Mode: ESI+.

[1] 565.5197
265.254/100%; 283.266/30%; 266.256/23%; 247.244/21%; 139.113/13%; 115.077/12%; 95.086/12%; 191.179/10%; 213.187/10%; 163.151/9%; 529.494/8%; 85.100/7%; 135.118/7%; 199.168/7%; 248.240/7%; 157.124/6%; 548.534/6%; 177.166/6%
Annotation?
The ion is C36H69O4+. Class: Fatty Acyls. RT = 9.9 min.
Assigned peaks: 85.100 C6H13+; 95.086 C7H11+; 115.077 C6H11O2+; 135.118 C10H15+; 191.179 C14H23+; 199.168 C12H23O2+; 247.244 C18H31+; 265.254 C18H33O+; 283.266 C18H35O2+; 529.494 C36H65O2+ loss of 2 H2O

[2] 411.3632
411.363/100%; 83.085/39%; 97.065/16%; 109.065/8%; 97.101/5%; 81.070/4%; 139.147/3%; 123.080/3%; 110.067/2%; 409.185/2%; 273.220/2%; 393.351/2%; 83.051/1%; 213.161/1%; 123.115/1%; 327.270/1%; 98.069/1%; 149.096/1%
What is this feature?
The ion is C29H47O+. Class: Steroids and steroid derivatives. RT = 9.0 min.
Assigned peaks: 81.070 C6H9+; 83.085 C6H11+; 97.065 C6H9O+; 97.101 C7H13+; 109.065 C7H9O+; 123.080 C8H11O+; 139.147 C10H19+; 273.220 C19H29O+; 411.363 precursor

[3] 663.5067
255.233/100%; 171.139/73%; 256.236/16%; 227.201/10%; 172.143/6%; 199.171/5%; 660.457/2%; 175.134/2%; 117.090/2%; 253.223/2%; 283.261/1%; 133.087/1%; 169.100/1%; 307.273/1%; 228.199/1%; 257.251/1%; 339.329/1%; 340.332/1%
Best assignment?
The ion is C36H71O10+. This ion alone may not settle the call. RT = 7.2 min.
Assigned peaks: 171.139 C10H19O2+; 199.171 C12H23O2+; 227.201 C14H27O2+; 255.233 C16H31O2+

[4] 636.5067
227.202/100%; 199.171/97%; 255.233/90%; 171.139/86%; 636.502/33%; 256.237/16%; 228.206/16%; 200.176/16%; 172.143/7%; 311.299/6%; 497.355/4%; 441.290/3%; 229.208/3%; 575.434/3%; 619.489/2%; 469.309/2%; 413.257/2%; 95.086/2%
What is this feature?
C34H70NO9+; most likely C34H66O9 as [M+NH4]+. No structure assigned. RT = 7.2 min.
Assigned peaks: 171.139 C10H19O2+; 199.171 C12H23O2+; 227.202 C14H27O2+; 255.233 C16H31O2+; 636.502 precursor
Ranked candidates for C34H66O9 [M+NH4]+: 0.20 CCCCCCCCCCCCCC(=O)OCCOCCOCCOCCOCCOCCOC(=O)CCCCCCC (in silico); 0.03 CCCCCCCCCCCC(=O)OCCOCCOCCOCCOCCOCCOC(=O)CCCCCCCCC; 0.77 other

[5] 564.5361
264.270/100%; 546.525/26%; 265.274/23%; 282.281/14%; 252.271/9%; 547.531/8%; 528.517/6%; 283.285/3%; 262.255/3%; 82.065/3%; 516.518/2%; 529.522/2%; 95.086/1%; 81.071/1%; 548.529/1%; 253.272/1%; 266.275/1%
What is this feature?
ceramide; Cer 18:1;O2/18:1; C36H69NO3; [M+H]+. Double-bond positions are not determined. RT = 8.9 min.
Assigned peaks: 252.271 C17H34N+; 264.270 C18H34N+; 282.281 C18H36NO+; 528.517 C36H66NO+ loss of 2 H2O; 546.525 C36H68NO2+ loss of H2O

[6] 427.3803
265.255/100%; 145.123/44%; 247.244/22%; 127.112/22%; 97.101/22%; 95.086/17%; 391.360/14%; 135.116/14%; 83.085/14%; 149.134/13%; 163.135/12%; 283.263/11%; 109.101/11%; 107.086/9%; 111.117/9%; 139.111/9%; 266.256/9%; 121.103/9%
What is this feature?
C26H51O4+; most likely C26H50O4 as [M+H]+. No structure assigned. Class: Fatty Acyls. RT = 7.7 min.
Assigned peaks: 83.085 C6H11+; 95.086 C7H11+; 97.101 C7H13+; 107.086 C8H11+; 109.101 C8H13+; 111.117 C8H15+; 121.103 C9H13+; 127.112 C8H15O+; 135.116 C10H15+; 139.111 C9H15O+; 145.123 C8H17O2+; 149.134 C11H17+; 265.255 C18H33O+; 283.263 C18H35O2+; 391.360 C26H47O2+ loss of 2 H2O
Ranked candidates for C26H50O4 [M+H]+: 0.19 FAHFA 26:0, CCCCCCCCCC(CCCCCCCC(=O)O)OC(=O)CCCCCCC; 0.16 12-octanoyloxyoctadecanoic acid, CCCCCCCC(=O)OC(CCCCCC)CCCCCCCCCCC(=O)O; 0.65 other

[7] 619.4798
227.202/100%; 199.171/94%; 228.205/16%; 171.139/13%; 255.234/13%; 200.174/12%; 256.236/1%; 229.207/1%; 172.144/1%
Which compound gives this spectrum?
The ion is C34H67O9+. This ion alone may not settle the call. RT = 7.2 min.
Assigned peaks: 171.139 C10H19O2+; 199.171 C12H23O2+; 227.202 C14H27O2+; 255.234 C16H31O2+

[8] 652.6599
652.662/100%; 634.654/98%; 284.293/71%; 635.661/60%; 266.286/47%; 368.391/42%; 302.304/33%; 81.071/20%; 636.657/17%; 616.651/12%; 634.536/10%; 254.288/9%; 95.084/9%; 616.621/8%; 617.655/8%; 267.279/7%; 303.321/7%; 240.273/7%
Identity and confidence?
Level 3: C42H85NO3 | [M+H]+ | Cer 42:0;O2 or isomer. (ceramide). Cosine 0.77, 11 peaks. RT = 9.9 min.
Assigned peaks: 95.084 C7H11+; 266.286 C18H36N+; 284.293 C18H38NO+; 302.304 C18H40NO2+; 368.391 C24H50NO+; 634.654 C42H84NO2+ loss of H2O; 652.662 precursor

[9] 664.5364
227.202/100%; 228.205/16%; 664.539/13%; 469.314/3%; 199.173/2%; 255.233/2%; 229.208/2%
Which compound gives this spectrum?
C36H74NO9+; most likely C36H70O9 as [M+NH4]+. No structure assigned. RT = 7.7 min.
Assigned peaks: 227.202 C14H27O2+; 664.539 precursor
Ranked candidates for C36H70O9 [M+NH4]+: 0.30 CCCCCCCCCCCC(=O)OCCOCCOCCOCCOCCOCCOC(=O)CCCCCCCCCCC; 0.70 other

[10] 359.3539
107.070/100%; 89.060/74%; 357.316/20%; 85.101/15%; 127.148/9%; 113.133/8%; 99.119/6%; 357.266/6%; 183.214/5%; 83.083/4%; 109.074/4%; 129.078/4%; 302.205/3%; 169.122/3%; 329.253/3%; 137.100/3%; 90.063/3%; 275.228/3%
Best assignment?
C22H47O3+; most likely C22H46O3 as [M+H]+. No structure assigned. RT = 7.5 min.
Assigned peaks: 85.101 C6H13+; 107.070 C4H11O3+; 113.133 C8H17+; 127.148 C9H19+
Ranked candidates for C22H46O3 [M+H]+: 0.42 2-(2-octadecoxyethoxy)ethanol, CCCCCCCCCCCCCCCCCCOCCOCCO; 0.06 2-[2-(16-methylheptadecoxy)ethoxy]ethanol, CC(C)CCCCCCCCCCCCCCCOCCOCCO; 0.52 other

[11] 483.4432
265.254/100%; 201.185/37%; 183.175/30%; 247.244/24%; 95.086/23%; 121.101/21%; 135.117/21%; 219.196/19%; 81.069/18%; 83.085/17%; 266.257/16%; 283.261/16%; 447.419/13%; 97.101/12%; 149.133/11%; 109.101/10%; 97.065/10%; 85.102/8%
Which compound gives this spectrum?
C30H59O4+; most likely C30H58O4 as [M+H]+. No structure assigned. Class: Fatty Acyls. RT = 8.7 min.
Assigned peaks: 81.069 C6H9+; 83.085 C6H11+; 85.102 C6H13+; 95.086 C7H11+; 97.065 C6H9O+; 97.101 C7H13+; 109.101 C8H13+; 121.101 C9H13+; 135.117 C10H15+; 149.133 C11H17+; 183.175 C12H23O+; 201.185 C12H25O2+; 219.196 C12H27O3+; 247.244 C18H31+; 265.254 C18H33O+; 283.261 C18H35O2+; 447.419 C30H55O2+ loss of 2 H2O
Ranked candidates for C30H58O4 [M+H]+: 0.16 10-dodecanoyloxyoctadecanoic acid, CCCCCCCCCCCC(=O)OC(CCCCCCCC)CCCCCCCCC(=O)O; 0.08 12-dodecanoyloxyoctadecanoic acid, CCCCCCCCCCCC(=O)OC(CCCCCC)CCCCCCCCCCC(=O)O; 0.04 11-dodecanoyloxyoctadecanoic acid, CCCCCCCCCCCC(=O)OC(CCCCCCC)CCCCCCCCCC(=O)O; 0.04 FAHFA 30:0, CCCCCCCCCCCC(=O)OC(CCCCCCCCC)CCCCCCCC(=O)O; 0.03 13-dodecanoyloxyoctadecanoic acid, CCCCCCCCCCCC(=O)OC(CCCCC)CCCCCCCCCCCC(=O)O; 0.65 other

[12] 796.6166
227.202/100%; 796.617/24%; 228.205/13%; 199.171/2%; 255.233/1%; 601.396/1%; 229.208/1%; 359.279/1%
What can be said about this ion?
C42H86NO12+; most likely C42H82O12 as [M+NH4]+. No structure assigned. RT = 7.3 min.
Assigned peaks: 227.202 C14H27O2+; 796.617 precursor
Ranked candidates for C42H82O12 [M+NH4]+: 0.52 CCCCCCCCCCCC(=O)OCCOCCOCCOCCOCCOCCOCCOCCOCCOC(=O)CCCCCCCCCCC; 0.03 CCCCCCCCCCCCCC(=O)OCCOCCOCCOCCOCCOCCOCCOCCOCCOC(=O)CCCCCCCCC (in silico); 0.45 other

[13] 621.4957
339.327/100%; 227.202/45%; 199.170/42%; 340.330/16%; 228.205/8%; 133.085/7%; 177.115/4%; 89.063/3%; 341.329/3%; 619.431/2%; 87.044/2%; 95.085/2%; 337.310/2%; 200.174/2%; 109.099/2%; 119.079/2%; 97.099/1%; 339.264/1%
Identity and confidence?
C34H69O9+; most likely C34H68O9 as [M+H]+. No structure assigned. Class: Fatty Acyls. RT = 7.2 min.
Assigned peaks: 199.170 C12H23O2+; 227.202 C14H27O2+; 339.327 C22H43O2+
Ranked candidates for C34H68O9 [M+H]+: 0.19 CCCCCCCCCCCCCCCCCCCC(=O)OCCOCCOCCOCCOCCOCCOCCO (in silico); 0.81 other

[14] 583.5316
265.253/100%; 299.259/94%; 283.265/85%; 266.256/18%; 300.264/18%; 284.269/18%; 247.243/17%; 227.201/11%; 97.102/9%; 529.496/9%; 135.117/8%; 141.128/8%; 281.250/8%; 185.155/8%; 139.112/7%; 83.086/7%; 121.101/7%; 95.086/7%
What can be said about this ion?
C36H71O5+; most likely C36H70O5 as [M+H]+. No structure assigned. Class: Fatty Acyls. RT = 8.5 min.
Assigned peaks: 83.086 C6H11+; 95.086 C7H11+; 97.102 C7H13+; 121.101 C9H13+; 135.117 C10H15+; 139.112 C9H15O+; 141.128 C9H17O+; 185.155 C11H21O2+; 227.201 C14H27O2+; 247.243 C18H31+; 265.253 C18H33O+; 281.250 C18H33O2+; 283.265 C18H35O2+; 299.259 C18H35O3+; 529.496 C36H65O2+ loss of 3 H2O
Ranked candidates for C36H70O5 [M+H]+: 0.13 12-(12-hydroxyoctadecanoyloxy)octadecanoic acid, CCCCCCC(O)CCCCCCCCCCC(=O)OC(CCCCCC)CCCCCCCCCCC(=O)O; 0.06 12-(7-hydroxyoctadecanoyloxy)octadecanoic acid, CCCCCCCCCCCC(O)CCCCCC(=O)OC(CCCCCC)CCCCCCCCCCC(=O)O; 0.81 other

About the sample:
Organism: Homo sapiens
Mass spectrometer: maXis
Study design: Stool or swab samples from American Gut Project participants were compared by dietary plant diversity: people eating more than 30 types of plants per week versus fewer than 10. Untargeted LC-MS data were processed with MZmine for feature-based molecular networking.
Method: maXis QTOF LC-MS
Data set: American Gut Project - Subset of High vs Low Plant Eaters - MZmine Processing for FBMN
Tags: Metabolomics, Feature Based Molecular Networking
